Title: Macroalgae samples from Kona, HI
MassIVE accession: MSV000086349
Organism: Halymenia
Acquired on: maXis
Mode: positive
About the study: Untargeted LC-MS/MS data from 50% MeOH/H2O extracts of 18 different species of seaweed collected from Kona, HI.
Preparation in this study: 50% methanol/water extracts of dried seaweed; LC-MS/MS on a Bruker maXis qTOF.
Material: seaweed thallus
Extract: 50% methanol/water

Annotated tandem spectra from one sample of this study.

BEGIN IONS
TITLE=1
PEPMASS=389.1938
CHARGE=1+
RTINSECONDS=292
117.070 7 C9H9+
119.086 4 C9H11+
129.070 5 C10H9+
131.085 4 C10H11+
143.085 5 C11H11+
145.101 4 C11H13+
155.084 4
183.116 5
233.114 7 C12H18NaO3+
303.121 10 C15H20NaO5+ (loss of C5H10O)
371.182 11 C20H28NaO5+ (loss of H2O)
373.199 5
387.179 7
389.194 100 C20H30NaO6+ precursor
END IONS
Ion C20H30NaO6+, likely [M+Na]+ of C20H30O6; structure open. (p = 1.00)

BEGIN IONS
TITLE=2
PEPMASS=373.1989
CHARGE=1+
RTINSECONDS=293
117.067 5
127.032 9
129.069 5 C10H9+
143.085 5 C11H11+
155.086 5 C12H11+
181.103 5
185.097 6 C13H13O+
191.070 6 C11H11O3+
195.117 5 C15H15+
204.110 5
206.128 5
355.187 59 C20H28NaO4+ (loss of H2O)
356.189 5
373.198 100 C20H30NaO5+ precursor
END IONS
The ion is C20H30NaO5+. (p = 0.99)

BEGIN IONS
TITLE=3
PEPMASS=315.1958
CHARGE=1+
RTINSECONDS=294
91.055 46 C7H7+
105.069 35 C8H9+
117.070 86 C9H9+
119.085 46 C9H11+
129.069 100 C10H9+
131.085 73 C10H11+
141.070 67 C11H9+
143.086 67 C11H11+
155.085 78 C12H11+
157.101 55 C12H13+
159.116 35 C12H15+
169.101 64 C13H13+
181.100 41
183.118 55
END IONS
The ion is C20H27O3+. (p = 1.00)
